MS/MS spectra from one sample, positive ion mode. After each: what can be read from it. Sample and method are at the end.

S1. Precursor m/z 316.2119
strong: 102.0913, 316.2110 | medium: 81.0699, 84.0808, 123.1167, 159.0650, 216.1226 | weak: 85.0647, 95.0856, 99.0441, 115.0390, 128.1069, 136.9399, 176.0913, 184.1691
Ion C16H30NO5+, likely [M+H]+ of C16H29NO5; structure open. RT 0.6 min.
Peak formulas, by exact mass: 316.2110 C16H30NO5+ (precursor) | 216.1226 C10H18NO4+ (C6H12O lost) | 176.0913 C7H14NO4+ (C9H16O lost) | 159.0650 C7H11O4+ (C9H19NO lost) | 123.1167 C9H15+ (C7H15NO5 lost) | 115.0390 C5H7O3+ | 102.0913 C5H12NO+ | 99.0441 C5H7O2+ | 84.0808 C5H10N+ | 81.0699 C6H9+
Candidates for C16H29NO5 [M+H]+, with the chance of each: COC(=O)CCC(=O)OCCN1C(C)(C)CC(O)CC1(C)C 0.11 | CC1(C)CC(OC(=O)CCCC(=O)O)CC(C)(C)N1CCO (in silico) 0.03 | COC(=O)CCC(=O)OC1CC(C)(C)N(CCO)C(C)(C)C1 (in silico) 0.03 | something else 0.83

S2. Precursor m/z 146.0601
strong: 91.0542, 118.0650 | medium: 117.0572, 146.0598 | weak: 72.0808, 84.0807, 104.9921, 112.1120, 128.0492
The ion is C9H8NO+. RT 0.6 min.
Peak formulas, by exact mass: 146.0598 C9H8NO+ (precursor) | 118.0650 C8H8N+ (CO lost) | 117.0572 C8H7N+• | 91.0542 C7H7+ (C2HNO lost)

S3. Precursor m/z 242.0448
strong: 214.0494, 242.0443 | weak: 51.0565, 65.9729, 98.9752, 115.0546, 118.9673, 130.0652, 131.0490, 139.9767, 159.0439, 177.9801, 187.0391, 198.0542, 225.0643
Ion formula probably C13H8NO4+. RT 0.6 min.
Peak formulas, by exact mass: 242.0443 C13H8NO4+ (precursor) | 214.0494 C12H8NO3+ (CO lost)

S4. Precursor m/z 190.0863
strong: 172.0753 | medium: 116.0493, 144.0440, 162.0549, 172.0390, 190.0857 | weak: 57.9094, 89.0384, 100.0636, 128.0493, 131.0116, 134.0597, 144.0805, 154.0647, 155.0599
Ion C11H12NO2+, likely [M+H]+ of C11H11NO2; structure open. RT 0.6 min.
Peak formulas, by exact mass: 190.0857 C11H12NO2+ (precursor) | 172.0753 C11H10NO+ (H2O lost) | 162.0549 C9H8NO2+ (C2H4 lost) | 154.0647 C11H8N+ (2 H2O lost) | 144.0805 C10H10N+ (CH2O2 lost) | 144.0440 C9H6NO+ (C2H6O lost) | 134.0597 C8H8NO+ (C3H4O lost) | 128.0493 C9H6N+ (C2H6O2 lost) | 116.0493 C8H6N+ (C3H6O2 lost)

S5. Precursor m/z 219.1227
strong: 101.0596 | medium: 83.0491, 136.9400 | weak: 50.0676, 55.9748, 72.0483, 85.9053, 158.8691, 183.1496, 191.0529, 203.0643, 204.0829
Ion C10H19O5+, likely [M+H]+ of C10H18O5; structure open. RT 0.6 min.
Peak formulas, by exact mass: 101.0596 C5H9O2+ (C5H10O3 lost) | 83.0491 C5H7O+ (C5H12O4 lost)

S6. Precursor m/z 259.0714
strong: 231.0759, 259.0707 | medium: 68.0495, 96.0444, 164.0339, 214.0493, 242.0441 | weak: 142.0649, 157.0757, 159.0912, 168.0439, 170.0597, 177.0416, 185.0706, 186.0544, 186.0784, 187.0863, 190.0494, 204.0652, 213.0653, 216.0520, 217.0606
Ion C13H11N2O4+, likely [M+H]+ of C13H10N2O4; structure open. RT 0.7 min.
Peak formulas, by exact mass: 259.0707 C13H11N2O4+ (precursor) | 242.0441 C13H8NO4+ (NH3 lost) | 231.0759 C12H11N2O3+ (CO lost) | 214.0493 C12H8NO3+ (CH3NO lost) | 213.0653 C12H9N2O2+ (CH2O2 lost) | 204.0652 C11H10NO3+ (C2HNO lost) | 190.0494 C10H8NO3+ (C3H3NO lost) | 187.0863 C11H11N2O+ (C2O3 lost) | 185.0706 C11H9N2O+ (C2H2O3 lost) | 170.0597 C11H8NO+ (C2H3NO3 lost) | 168.0439 C11H6NO+ (C2H5NO3 lost) | 164.0339 C8H6NO3+ (C5H5NO lost) | 96.0444 C5H6NO+ (C8H5NO3 lost) | 68.0495 C4H6N+ (C9H5NO4 lost)

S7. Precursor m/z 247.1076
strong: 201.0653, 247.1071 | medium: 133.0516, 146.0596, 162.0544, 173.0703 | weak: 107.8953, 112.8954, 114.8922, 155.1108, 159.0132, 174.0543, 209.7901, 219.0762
Ion C13H15N2O3+, likely [M+H]+ of C13H14N2O3; structure open. RT 0.7 min.
Peak formulas, by exact mass: 247.1071 C13H15N2O3+ (precursor) | 219.0762 C11H11N2O3+ (C2H4 lost) | 201.0653 C11H9N2O2+ (C2H6O lost) | 174.0543 C10H8NO2+ (C3H7NO lost) | 173.0703 C10H9N2O+ (C3H6O2 lost) | 162.0544 C9H8NO2+ (C4H7NO lost) | 146.0596 C9H8NO+ (C4H7NO2 lost) | 133.0516 C8H7NO+•

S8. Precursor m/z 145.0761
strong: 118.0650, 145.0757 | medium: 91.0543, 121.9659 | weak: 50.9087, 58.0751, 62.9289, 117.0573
Ion C9H9N2+, likely [M+H]+ of C9H8N2; structure open. RT 0.7 min.
Peak formulas, by exact mass: 145.0757 C9H9N2+ (precursor) | 118.0650 C8H8N+ (HCN lost) | 91.0543 C7H7+ (C2H2N2 lost)
Candidates for C9H8N2 [M+H]+, with the chance of each: 3-Aminoquinoline, Nc1cnc2ccccc2c1 0.47 | 5-aminoisoquinoline, Nc1cccc2cnccc12 0.06 | something else 0.47

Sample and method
Mass spectrometer: Thermo Fusion
Sample: run type: standard; method: positive ion mode; material: metabolite standards
Data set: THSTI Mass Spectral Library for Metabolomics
Tags: metabolomics, standards
